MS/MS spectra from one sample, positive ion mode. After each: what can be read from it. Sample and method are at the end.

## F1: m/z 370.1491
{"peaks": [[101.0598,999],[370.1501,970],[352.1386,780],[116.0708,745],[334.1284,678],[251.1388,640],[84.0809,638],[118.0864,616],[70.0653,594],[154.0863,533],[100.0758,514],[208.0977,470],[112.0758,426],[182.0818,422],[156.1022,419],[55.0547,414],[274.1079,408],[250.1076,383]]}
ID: Best ion formula, uncertain: C17H24NO8+. Observed at 117 s.
Peaks:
- 55.0547: C4H7+
- 70.0653: C4H8N+
- 84.0809: C5H10N+
- 100.0758: C5H10NO+
- 101.0598: C5H9O2+
- 112.0758: C6H10NO+
- 116.0708: C5H10NO2+
- 118.0864: C5H12NO2+
- 154.0863: C8H12NO2+
- 156.1022: C8H14NO2+
- 182.0818: C9H12NO3+
- 208.0977: C11H14NO3+
- 250.1076: C13H16NO4+
- 274.1079: C15H16NO4+ (loss of C2H8O4)
- 334.1284: C17H20NO6+ (loss of 2 H2O)
- 352.1386: C17H22NO7+ (loss of H2O)
- 370.1501: precursor

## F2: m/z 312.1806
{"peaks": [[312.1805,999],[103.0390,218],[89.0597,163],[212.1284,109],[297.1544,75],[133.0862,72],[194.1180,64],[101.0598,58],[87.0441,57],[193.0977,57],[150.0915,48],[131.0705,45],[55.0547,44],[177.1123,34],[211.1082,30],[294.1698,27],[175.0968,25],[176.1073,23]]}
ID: Ion formula C16H26NO5+; adduct and structure open. Observed at 118 s.
Peaks:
- 55.0547: C4H7+
- 87.0441: C4H7O2+
- 89.0597: C4H9O2+
- 101.0598: C5H9O2+
- 103.0390: C4H7O3+
- 131.0705: C6H11O3+
- 133.0862: C6H13O3+
- 150.0915: C9H12NO+
- 175.0968: C8H15O4+
- 176.1073: C11H14NO+
- 177.1123: C8H17O4+
- 194.1180: C11H16NO2+
- 212.1284: C11H18NO3+
- 294.1698: C16H24NO4+ (loss of H2O)
- 312.1805: precursor

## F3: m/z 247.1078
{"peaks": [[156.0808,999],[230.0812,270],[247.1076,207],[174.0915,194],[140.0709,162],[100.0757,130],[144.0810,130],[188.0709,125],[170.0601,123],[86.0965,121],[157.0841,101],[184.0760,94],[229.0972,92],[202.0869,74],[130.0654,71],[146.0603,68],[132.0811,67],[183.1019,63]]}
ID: Likely formula C13H14N2O3 ([M+H]+, ion C13H15N2O3+). Observed at 101 s.
Structure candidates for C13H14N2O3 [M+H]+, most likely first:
- O=C(O)C1Cc2c([nH]c3ccccc23)C(CO)N1: 0.43
- 2-amino-5-(1H-indol-3-yl)-4-oxopentanoic acid, NC(CC(=O)Cc1c[nH]c2ccccc12)C(=O)O: 0.04
- something else: 0.53
Peaks:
- 100.0757: C5H10NO+
- 130.0654: C9H8N+
- 132.0811: C9H10N+
- 140.0709: C7H10NO2+
- 144.0810: C10H10N+
- 146.0603: C9H8NO+
- 156.0808: C11H10N+ (loss of C2H5NO3)
- 170.0601: C11H8NO+ (loss of C2H7NO2)
- 174.0915: C11H12NO+ (loss of C2H3NO2)
- 184.0760: C12H10NO+ (loss of CH5NO2)
- 188.0709: C11H10NO2+ (loss of C2H5NO)
- 202.0869: C12H12NO2+ (loss of CH3NO)
- 229.0972: C13H13N2O2+ (loss of H2O)
- 230.0812: C13H12NO3+ (loss of NH3)
- 247.1076: precursor

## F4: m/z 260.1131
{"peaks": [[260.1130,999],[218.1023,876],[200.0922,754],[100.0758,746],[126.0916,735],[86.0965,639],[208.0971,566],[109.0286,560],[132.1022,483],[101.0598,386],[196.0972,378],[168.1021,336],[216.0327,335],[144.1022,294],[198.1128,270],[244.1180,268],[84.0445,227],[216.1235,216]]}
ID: Likely formula C11H17NO6 ([M+H]+, ion C11H18NO6+). Observed at 67 s.
Peaks:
- 84.0445: C4H6NO+
- 86.0965: C5H12N+
- 100.0758: C5H10NO+
- 101.0598: C5H9O2+
- 109.0286: C6H5O2+
- 126.0916: C7H12NO+
- 132.1022: C6H14NO2+
- 144.1022: C7H14NO2+
- 168.1021: C9H14NO2+ (loss of C2H4O4)
- 196.0972: C10H14NO3+ (loss of CH2O2 + H2O)
- 198.1128: C10H16NO3+ (loss of CH2O3)
- 200.0922: C9H14NO4+ (loss of C2H4O2)
- 216.1235: C10H18NO4+ (loss of CO2)
- 218.1023: C9H16NO5+ (loss of C2H2O)
- 260.1130: precursor

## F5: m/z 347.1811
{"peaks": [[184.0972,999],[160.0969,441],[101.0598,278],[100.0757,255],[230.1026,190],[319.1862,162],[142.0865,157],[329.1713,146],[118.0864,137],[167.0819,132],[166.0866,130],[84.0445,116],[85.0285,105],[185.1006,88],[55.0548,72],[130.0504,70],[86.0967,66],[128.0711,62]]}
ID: Best ion formula, uncertain: C15H27N2O7+. Observed at 75 s.
Peaks:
- 55.0548: C4H7+
- 84.0445: C4H6NO+
- 85.0285: C4H5O2+
- 86.0967: C5H12N+
- 100.0757: C5H10NO+
- 101.0598: C5H9O2+
- 118.0864: C5H12NO2+
- 128.0711: C6H10NO2+
- 130.0504: C5H8NO3+
- 142.0865: C7H12NO2+
- 160.0969: C7H14NO3+
- 166.0866: C9H12NO2+
- 167.0819: C8H11N2O2+
- 184.0972: C9H14NO3+
- 230.1026: C10H16NO5+
- 319.1862: C14H27N2O6+ (loss of CO)
- 329.1713: C15H25N2O6+ (loss of H2O)

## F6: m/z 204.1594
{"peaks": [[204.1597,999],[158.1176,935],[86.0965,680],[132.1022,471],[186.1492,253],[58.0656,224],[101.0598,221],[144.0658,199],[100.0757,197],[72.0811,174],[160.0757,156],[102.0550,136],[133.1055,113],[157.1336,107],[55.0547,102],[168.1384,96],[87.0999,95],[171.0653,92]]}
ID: Ion formula C10H22NO3+; adduct and structure open. Observed at 31 s.
Peaks:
- 55.0547: C4H7+
- 58.0656: C3H8N+
- 72.0811: C4H10N+
- 86.0965: C5H12N+
- 100.0757: C5H10NO+
- 101.0598: C5H9O2+
- 102.0550: C4H8NO2+
- 132.1022: C6H14NO2+ (loss of C4H8O)
- 158.1176: C8H16NO2+ (loss of C2H6O)
- 168.1384: C10H18NO+ (loss of 2 H2O)
- 186.1492: C10H20NO2+ (loss of H2O)
- 204.1597: precursor

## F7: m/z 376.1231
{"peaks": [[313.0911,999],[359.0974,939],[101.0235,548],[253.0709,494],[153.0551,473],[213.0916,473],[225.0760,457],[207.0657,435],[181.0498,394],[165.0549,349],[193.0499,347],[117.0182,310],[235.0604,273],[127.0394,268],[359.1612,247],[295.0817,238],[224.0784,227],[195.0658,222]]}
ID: Ion formula C15H22NO10+; adduct and structure open. Observed at 105 s.
Peaks:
- 101.0235: C4H5O3+
- 117.0182: C4H5O4+
- 127.0394: C6H7O3+
- 153.0551: C8H9O3+
- 165.0549: C9H9O3+
- 181.0498: C9H9O4+
- 193.0499: C10H9O4+
- 195.0658: C10H11O4+
- 207.0657: C11H11O4+
- 213.0916: C14H13O2+
- 225.0760: C11H13O5+
- 235.0604: C12H11O5+
- 253.0709: C12H13O6+
- 295.0817: C14H15O7+ (loss of CH7NO3)
- 313.0911: C14H17O8+ (loss of CH5NO2)
- 359.0974: C15H19O10+ (loss of NH3)

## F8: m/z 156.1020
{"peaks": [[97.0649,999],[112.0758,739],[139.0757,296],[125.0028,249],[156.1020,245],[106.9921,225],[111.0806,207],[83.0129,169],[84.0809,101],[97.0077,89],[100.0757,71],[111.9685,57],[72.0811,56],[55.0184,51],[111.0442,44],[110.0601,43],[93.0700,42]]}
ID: Ion formula C8H14NO2+; adduct and structure open. Observed at 48 s.
Peaks:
- 55.0184: C3H3O+
- 72.0811: C4H10N+ (loss of C4H4O2)
- 83.0129: C4H3O2+ (loss of C4H11N)
- 84.0809: C5H10N+ (loss of C3H4O2)
- 93.0700: C7H9+ (loss of CH5NO2)
- 97.0649: C6H9O+ (loss of C2H5NO)
- 100.0757: C5H10NO+ (loss of C3H4O)
- 110.0601: C6H8NO+ (loss of C2H6O)
- 111.0442: C6H7O2+ (loss of C2H7N)
- 111.0806: C7H11O+ (loss of CH3NO)
- 112.0758: C6H10NO+ (loss of C2H4O)
- 139.0757: C8H11O2+ (loss of NH3)
- 156.1020: precursor

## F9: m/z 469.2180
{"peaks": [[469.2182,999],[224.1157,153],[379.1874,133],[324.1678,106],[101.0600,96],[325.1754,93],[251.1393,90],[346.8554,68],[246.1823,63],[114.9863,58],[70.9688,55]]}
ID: Unassigned. Observed at 104 s.

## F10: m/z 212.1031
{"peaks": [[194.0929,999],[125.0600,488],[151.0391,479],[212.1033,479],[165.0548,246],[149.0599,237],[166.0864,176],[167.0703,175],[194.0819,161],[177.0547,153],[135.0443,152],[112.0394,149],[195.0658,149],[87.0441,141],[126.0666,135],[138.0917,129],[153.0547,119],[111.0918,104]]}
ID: Likely formula C9H13N3O3 ([M+H]+, ion C9H14N3O3+). Observed at 56 s.
Peaks:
- 87.0441: C4H7O2+
- 111.0918: C6H11N2+
- 112.0394: C5H6NO2+
- 125.0600: C7H9O2+ (loss of C2H5N3O)
- 126.0666: C5H8N3O+ (loss of C4H6O2)
- 135.0443: C8H7O2+ (loss of CH7N3O)
- 138.0917: C8H12NO+ (loss of CH2N2O2)
- 151.0391: C8H7O3+ (loss of CH7N3)
- 153.0547: C8H9O3+ (loss of CH5N3)
- 194.0929: C9H12N3O2+ (loss of H2O)
- 212.1033: precursor

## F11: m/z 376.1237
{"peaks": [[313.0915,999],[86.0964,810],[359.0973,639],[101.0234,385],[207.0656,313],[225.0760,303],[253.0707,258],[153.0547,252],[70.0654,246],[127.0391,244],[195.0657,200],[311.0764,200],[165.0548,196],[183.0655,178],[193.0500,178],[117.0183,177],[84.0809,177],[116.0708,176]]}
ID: Ion formula C15H22NO10+; adduct and structure open. Observed at 80 s.
Peaks:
- 101.0234: C4H5O3+
- 117.0183: C4H5O4+
- 127.0391: C6H7O3+
- 153.0547: C8H9O3+
- 165.0548: C9H9O3+
- 183.0655: C9H11O4+
- 193.0500: C10H9O4+
- 195.0657: C10H11O4+
- 207.0656: C11H11O4+
- 225.0760: C11H13O5+
- 253.0707: C12H13O6+
- 311.0764: C14H15O8+ (loss of CH7NO2)
- 313.0915: C14H17O8+ (loss of CH5NO2)
- 359.0973: C15H19O10+ (loss of NH3)

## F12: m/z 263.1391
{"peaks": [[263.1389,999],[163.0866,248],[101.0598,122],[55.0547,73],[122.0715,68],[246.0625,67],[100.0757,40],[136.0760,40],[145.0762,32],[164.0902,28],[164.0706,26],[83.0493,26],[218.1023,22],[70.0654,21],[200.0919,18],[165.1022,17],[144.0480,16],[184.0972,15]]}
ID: Ion formula C14H19N2O3+; adduct and structure open. Observed at 40 s.
Peaks:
- 55.0547: C4H7+
- 70.0654: C4H8N+
- 83.0493: C5H7O+
- 100.0757: C5H10NO+
- 101.0598: C5H9O2+
- 136.0760: C8H10NO+
- 145.0762: C9H9N2+
- 163.0866: C9H11N2O+
- 164.0706: C9H10NO2+ (loss of C5H9NO)
- 165.1022: C9H13N2O+ (loss of C5H6O2)
- 184.0972: C9H14NO3+ (loss of C5H5N)
- 263.1389: precursor

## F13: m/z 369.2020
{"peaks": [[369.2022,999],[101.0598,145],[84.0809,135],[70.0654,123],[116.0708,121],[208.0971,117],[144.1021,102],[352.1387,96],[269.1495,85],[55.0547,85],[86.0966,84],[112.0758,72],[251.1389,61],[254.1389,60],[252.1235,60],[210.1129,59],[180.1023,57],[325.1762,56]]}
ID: Best ion formula, uncertain: C18H29N2O6+. Observed at 124 s.
Structure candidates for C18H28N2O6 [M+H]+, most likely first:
- CCOC(=O)C1CCCN1C(=O)CCCCC(=O)N1CCCC1C(=O)O: 0.14
- something else: 0.86
Peaks:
- 55.0547: C4H7+
- 70.0654: C4H8N+
- 84.0809: C5H10N+
- 86.0966: C5H12N+
- 101.0598: C5H9O2+
- 112.0758: C6H10NO+
- 116.0708: C5H10NO2+
- 144.1021: C7H14NO2+
- 180.1023: C10H14NO2+
- 208.0971: C11H14NO3+
- 210.1129: C11H16NO3+
- 251.1389: C13H19N2O3+
- 252.1235: C13H18NO4+
- 254.1389: C13H20NO4+
- 269.1495: C13H21N2O4+
- 325.1762: C16H25N2O5+ (loss of C2H4O)
- 369.2022: precursor

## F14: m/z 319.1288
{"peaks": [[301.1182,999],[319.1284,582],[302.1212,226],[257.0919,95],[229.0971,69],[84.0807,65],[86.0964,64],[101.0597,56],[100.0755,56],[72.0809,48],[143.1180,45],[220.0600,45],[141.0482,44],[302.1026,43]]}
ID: Best ion formula, uncertain: C16H19N2O5+. Observed at 77 s.
Structure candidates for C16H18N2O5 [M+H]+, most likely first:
- OCc1cc2c([nH]c3ccccc32)c(C(O)C(O)C(O)CO)n1: 0.09
- 1-(1H-perimidin-2-yl)pentane-1,2,3,4,5-pentol, OCC(O)C(O)C(O)C(O)C1=Nc2cccc3cccc(c23)N1: 0.05
- something else: 0.86
Peaks:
- 72.0809: C4H10N+
- 84.0807: C5H10N+
- 86.0964: C5H12N+
- 100.0755: C5H10NO+
- 101.0597: C5H9O2+
- 220.0600: C11H10NO4+ (loss of C5H9NO)
- 229.0971: C13H13N2O2+ (loss of C3H6O3)
- 257.0919: C14H13N2O3+ (loss of C2H6O2)
- 301.1182: C16H17N2O4+ (loss of H2O)
- 302.1026: C16H16NO5+ (loss of NH3)
- 319.1284: precursor

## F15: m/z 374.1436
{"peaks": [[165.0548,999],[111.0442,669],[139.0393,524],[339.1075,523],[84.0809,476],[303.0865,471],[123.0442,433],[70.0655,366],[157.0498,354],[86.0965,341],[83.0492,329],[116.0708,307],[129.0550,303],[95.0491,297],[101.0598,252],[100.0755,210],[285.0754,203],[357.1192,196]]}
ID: Ion formula C16H24NO9+; adduct and structure open. Class: Organooxygen compounds. Observed at 124 s.
Peaks:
- 83.0492: C5H7O+
- 95.0491: C6H7O+
- 101.0598: C5H9O2+
- 111.0442: C6H7O2+
- 123.0442: C7H7O2+
- 129.0550: C6H9O3+
- 139.0393: C7H7O3+
- 157.0498: C7H9O4+
- 165.0548: C9H9O3+
- 285.0754: C16H13O5+ (loss of H11NO4)
- 303.0865: C16H15O6+ (loss of H9NO3)
- 339.1075: C16H19O8+ (loss of H2O + NH3)
- 357.1192: C16H21O9+ (loss of NH3)

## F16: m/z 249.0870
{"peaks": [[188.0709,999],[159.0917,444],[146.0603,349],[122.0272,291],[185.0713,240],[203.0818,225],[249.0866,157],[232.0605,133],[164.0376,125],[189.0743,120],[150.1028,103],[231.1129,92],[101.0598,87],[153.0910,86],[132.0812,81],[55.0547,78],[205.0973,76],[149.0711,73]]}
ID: Likely formula C12H12N2O4 ([M+H]+, ion C12H13N2O4+). Observed at 116 s.
Structure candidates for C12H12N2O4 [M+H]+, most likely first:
- 2-(carboxyamino)-3-(1H-indol-3-yl)propanoic acid, O=C(O)NC(Cc1c[nH]c2ccccc12)C(=O)O: 0.21
- something else: 0.79
Peaks:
- 55.0547: C4H7+
- 101.0598: C5H9O2+
- 132.0812: C9H10N+
- 146.0603: C9H8NO+
- 149.0711: C8H9N2O+
- 153.0910: C9H13O2+ (loss of C3N2O2)
- 159.0917: C10H11N2+ (loss of C2H2O4)
- 185.0713: C11H9N2O+ (loss of CH2O2 + H2O)
- 188.0709: C11H10NO2+ (loss of CH3NO2)
- 203.0818: C11H11N2O2+ (loss of CH2O2)
- 205.0973: C11H13N2O2+ (loss of CO2)
- 232.0605: C12H10NO4+ (loss of NH3)
- 249.0866: precursor

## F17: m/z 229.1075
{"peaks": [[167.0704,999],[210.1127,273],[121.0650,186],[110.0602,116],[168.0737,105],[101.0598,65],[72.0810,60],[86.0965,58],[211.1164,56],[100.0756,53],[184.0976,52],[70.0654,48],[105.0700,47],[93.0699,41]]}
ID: Likely formula C11H16O5 ([M+H]+, ion C11H17O5+). Observed at 107 s.
Peaks:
- 93.0699: C7H9+
- 101.0598: C5H9O2+
- 105.0700: C8H9+
- 121.0650: C8H9O+
- 167.0704: C9H11O3+ (loss of C2H6O2)

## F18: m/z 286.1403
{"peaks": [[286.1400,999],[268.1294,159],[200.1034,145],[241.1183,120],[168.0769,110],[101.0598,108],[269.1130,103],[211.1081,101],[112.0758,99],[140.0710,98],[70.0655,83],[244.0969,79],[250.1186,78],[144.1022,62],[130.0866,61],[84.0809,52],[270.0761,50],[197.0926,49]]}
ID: Ion formula C12H20N3O5+; adduct and structure open. Observed at 26 s.
Peaks:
- 70.0655: C4H8N+
- 84.0809: C5H10N+
- 101.0598: C5H9O2+
- 112.0758: C6H10NO+
- 130.0866: C6H12NO2+
- 140.0710: C7H10NO2+
- 144.1022: C7H14NO2+
- 168.0769: C7H10N3O2+
- 197.0926: C9H13N2O3+ (loss of C3H7NO2)
- 200.1034: C8H14N3O3+ (loss of C4H6O2)
- 211.1081: C10H15N2O3+ (loss of C2H5NO2)
- 241.1183: C11H17N2O4+ (loss of CH3NO)
- 250.1186: C12H16N3O3+ (loss of 2 H2O)
- 268.1294: C12H18N3O4+ (loss of H2O)
- 269.1130: C12H17N2O5+ (loss of NH3)
- 286.1400: precursor

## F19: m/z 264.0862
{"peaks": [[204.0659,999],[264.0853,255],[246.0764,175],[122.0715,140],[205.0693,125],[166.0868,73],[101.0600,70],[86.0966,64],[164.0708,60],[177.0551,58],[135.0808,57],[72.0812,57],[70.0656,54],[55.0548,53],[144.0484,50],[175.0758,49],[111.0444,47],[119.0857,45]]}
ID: Best ion formula, uncertain: C13H14NO5+. Observed at 110 s.
Peaks:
- 55.0548: C4H7+
- 70.0656: C4H8N+
- 101.0600: C5H9O2+
- 111.0444: C6H7O2+
- 119.0857: C9H11+
- 135.0808: C9H11O+
- 164.0708: C9H10NO2+
- 166.0868: C9H12NO2+ (loss of C4H2O3)
- 175.0758: C11H11O2+ (loss of C2H3NO3)
- 177.0551: C10H9O3+ (loss of C3H5NO2)
- 204.0659: C11H10NO3+ (loss of C2H4O2)
- 246.0764: C13H12NO4+ (loss of H2O)
- 264.0853: precursor

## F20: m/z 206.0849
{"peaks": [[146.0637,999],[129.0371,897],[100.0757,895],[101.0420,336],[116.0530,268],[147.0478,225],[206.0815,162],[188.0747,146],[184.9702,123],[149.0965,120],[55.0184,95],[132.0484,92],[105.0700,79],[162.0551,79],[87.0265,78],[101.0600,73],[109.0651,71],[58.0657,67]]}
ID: Likely formula C8H15NO3S ([M+H]+, ion C8H16NO3S+). Observed at 92 s.
Structure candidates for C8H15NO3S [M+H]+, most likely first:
- 3-[(2R)-2-acetamidopropyl]sulfanylpropanoic acid, CC(=O)NC(C)CSCCC(=O)O: 0.12
- 3-(3-acetamidopropylsulfanyl)propanoic acid, CC(=O)NCCCSCCC(=O)O: 0.08
- something else: 0.80
Peaks:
- 55.0184: C3H3O+
- 58.0657: C3H8N+
- 87.0265: C4H7S+
- 100.0757: C5H10NO+
- 101.0420: C5H9S+
- 101.0600: C5H9O2+
- 105.0700: C8H9+
- 109.0651: C7H9O+ (loss of CH7NO2S)
- 116.0530: C5H10NS+ (loss of C3H6O3)
- 129.0371: C6H9OS+ (loss of C2H7NO2)
- 132.0484: C5H10NOS+ (loss of C3H6O2)
- 146.0637: C6H12NOS+ (loss of C2H4O2)
- 147.0478: C6H11O2S+ (loss of C2H5NO)
- 188.0747: C8H14NO2S+ (loss of H2O)

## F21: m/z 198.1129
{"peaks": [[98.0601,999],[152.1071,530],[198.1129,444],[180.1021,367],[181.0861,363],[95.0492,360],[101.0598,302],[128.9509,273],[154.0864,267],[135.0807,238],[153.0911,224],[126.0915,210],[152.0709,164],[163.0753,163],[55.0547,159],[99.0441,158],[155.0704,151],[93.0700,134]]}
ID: Ion formula C10H16NO3+; adduct and structure open. Observed at 86 s.
Peaks:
- 55.0547: C4H7+
- 93.0700: C7H9+
- 95.0492: C6H7O+
- 98.0601: C5H8NO+
- 99.0441: C5H7O2+ (loss of C5H9NO)
- 101.0598: C5H9O2+ (loss of C5H7NO)
- 126.0915: C7H12NO+ (loss of C3H4O2)
- 135.0807: C9H11O+ (loss of CH5NO2)
- 152.0709: C8H10NO2+ (loss of C2H6O)
- 152.1071: C9H14NO+ (loss of CH2O2)
- 153.0911: C9H13O2+ (loss of CH3NO)
- 154.0864: C8H12NO2+ (loss of C2H4O)
- 155.0704: C8H11O3+ (loss of C2H5N)
- 163.0753: C10H11O2+ (loss of H2O + NH3)
- 180.1021: C10H14NO2+ (loss of H2O)
- 181.0861: C10H13O3+ (loss of NH3)
- 198.1129: precursor

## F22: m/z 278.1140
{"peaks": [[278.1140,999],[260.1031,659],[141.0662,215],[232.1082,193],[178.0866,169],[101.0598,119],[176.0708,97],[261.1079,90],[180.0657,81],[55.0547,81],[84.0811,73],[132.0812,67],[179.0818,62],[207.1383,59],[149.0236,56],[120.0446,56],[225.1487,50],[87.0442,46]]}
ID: Ion formula C13H16N3O4+; adduct and structure open. Observed at 103 s.
Peaks:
- 55.0547: C4H7+
- 84.0811: C5H10N+
- 87.0442: C4H7O2+
- 101.0598: C5H9O2+
- 120.0446: C7H6NO+
- 132.0812: C9H10N+
- 141.0662: C6H9N2O2+
- 149.0236: C8H5O3+
- 176.0708: C10H10NO2+
- 178.0866: C10H12NO2+
- 179.0818: C9H11N2O2+ (loss of C4H5NO2)
- 180.0657: C9H10NO3+ (loss of C4H6N2O)
- 232.1082: C12H14N3O2+ (loss of CH2O2)
- 260.1031: C13H14N3O3+ (loss of H2O)
- 278.1140: precursor

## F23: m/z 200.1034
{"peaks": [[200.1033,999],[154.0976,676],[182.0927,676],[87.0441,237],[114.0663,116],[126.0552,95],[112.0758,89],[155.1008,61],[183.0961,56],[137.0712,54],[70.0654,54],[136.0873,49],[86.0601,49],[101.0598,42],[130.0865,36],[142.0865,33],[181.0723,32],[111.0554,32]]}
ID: Ion formula C8H14N3O3+; adduct and structure open. Observed at 19 s.
Peaks:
- 70.0654: C4H8N+
- 86.0601: C4H8NO+
- 87.0441: C4H7O2+
- 101.0598: C5H9O2+ (loss of C3H5N3O)
- 111.0554: C5H7N2O+ (loss of C3H7NO2)
- 112.0758: C6H10NO+ (loss of C2H4N2O2)
- 114.0663: C4H8N3O+ (loss of C4H6O2)
- 126.0552: C6H8NO2+ (loss of C2H6N2O)
- 130.0865: C6H12NO2+ (loss of C2H2N2O)
- 136.0873: C7H10N3+ (loss of CH2O2 + H2O)
- 137.0712: C7H9N2O+ (loss of CH5NO2)
- 142.0865: C7H12NO2+ (loss of CH2N2O)
- 154.0976: C7H12N3O+ (loss of CH2O2)
- 182.0927: C8H12N3O2+ (loss of H2O)
- 200.1033: precursor

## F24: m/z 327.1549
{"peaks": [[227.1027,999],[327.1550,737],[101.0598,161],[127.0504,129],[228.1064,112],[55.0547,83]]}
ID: Best ion formula, uncertain: C15H23N2O6+. Observed at 42 s.
Peaks:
- 55.0547: C4H7+
- 101.0598: C5H9O2+
- 127.0504: C5H7N2O2+
- 227.1027: C10H15N2O4+
- 327.1550: precursor

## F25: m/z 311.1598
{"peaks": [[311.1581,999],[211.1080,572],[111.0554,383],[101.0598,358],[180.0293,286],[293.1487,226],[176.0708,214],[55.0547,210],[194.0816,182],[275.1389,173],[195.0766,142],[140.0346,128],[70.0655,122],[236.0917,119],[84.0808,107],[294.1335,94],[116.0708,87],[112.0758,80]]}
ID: Unassigned. Observed at 72 s.

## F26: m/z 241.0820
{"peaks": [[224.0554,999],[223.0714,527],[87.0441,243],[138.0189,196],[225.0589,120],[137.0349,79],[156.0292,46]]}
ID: Likely formula C10H12N2O5 ([M+H]+, ion C10H13N2O5+). Observed at 100 s.
Peaks:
- 87.0441: C4H7O2+
- 137.0349: C6H5N2O2+
- 138.0189: C6H4NO3+
- 156.0292: C6H6NO4+ (loss of C4H7NO)
- 223.0714: C10H11N2O4+ (loss of H2O)
- 224.0554: C10H10NO5+ (loss of NH3)

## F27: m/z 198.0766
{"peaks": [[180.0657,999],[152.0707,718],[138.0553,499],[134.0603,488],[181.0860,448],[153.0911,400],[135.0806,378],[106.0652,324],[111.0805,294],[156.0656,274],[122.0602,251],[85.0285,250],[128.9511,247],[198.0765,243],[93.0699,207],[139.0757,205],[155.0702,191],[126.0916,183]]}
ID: Likely formula C9H11NO4 ([M+H]+, ion C9H12NO4+). Observed at 119 s.
Peaks:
- 85.0285: C4H5O2+
- 93.0699: C7H9+
- 106.0652: C7H8N+ (loss of C2H4O4)
- 111.0805: C7H11O+ (loss of C2HNO3)
- 122.0602: C7H8NO+ (loss of C2H4O3)
- 126.0916: C7H12NO+ (loss of C2O3)
- 134.0603: C8H8NO+ (loss of CH2O2 + H2O)
- 138.0553: C7H8NO2+ (loss of C2H4O2)
- 139.0757: C8H11O2+ (loss of CHNO2)
- 152.0707: C8H10NO2+ (loss of CH2O2)
- 155.0702: C8H11O3+ (loss of HNCO)
- 156.0656: C7H10NO3+ (loss of C2H2O)
- 180.0657: C9H10NO3+ (loss of H2O)
- 198.0765: precursor

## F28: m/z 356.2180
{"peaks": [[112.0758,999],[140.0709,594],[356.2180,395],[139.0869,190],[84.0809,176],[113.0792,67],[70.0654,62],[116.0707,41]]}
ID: Likely formula C17H29N3O5 ([M+H]+, ion C17H30N3O5+). Observed at 100 s.
Peaks:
- 70.0654: C4H8N+
- 84.0809: C5H10N+
- 112.0758: C6H10NO+
- 116.0707: C5H10NO2+
- 139.0869: C7H11N2O+
- 140.0709: C7H10NO2+
- 356.2180: precursor

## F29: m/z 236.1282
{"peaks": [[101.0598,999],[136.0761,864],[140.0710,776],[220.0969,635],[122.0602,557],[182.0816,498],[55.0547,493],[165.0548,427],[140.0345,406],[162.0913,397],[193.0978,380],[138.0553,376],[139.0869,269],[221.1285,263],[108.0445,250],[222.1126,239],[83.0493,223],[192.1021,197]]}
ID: Ion formula C13H18NO3+; adduct and structure open. Observed at 26 s.
Peaks:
- 55.0547: C4H7+
- 83.0493: C5H7O+
- 101.0598: C5H9O2+
- 108.0445: C6H6NO+
- 122.0602: C7H8NO+
- 136.0761: C8H10NO+
- 138.0553: C7H8NO2+ (loss of C6H10O)
- 140.0345: C6H6NO3+ (loss of C7H12)
- 140.0710: C7H10NO2+ (loss of C6H8O)
- 162.0913: C10H12NO+ (loss of C3H6O2)
- 165.0548: C9H9O3+ (loss of C4H9N)
- 182.0816: C9H12NO3+ (loss of C4H6)
- 192.1021: C11H14NO2+ (loss of C2H4O)
- 220.0969: C12H14NO3+ (loss of CH4)
- 222.1126: C12H16NO3+ (loss of CH2)
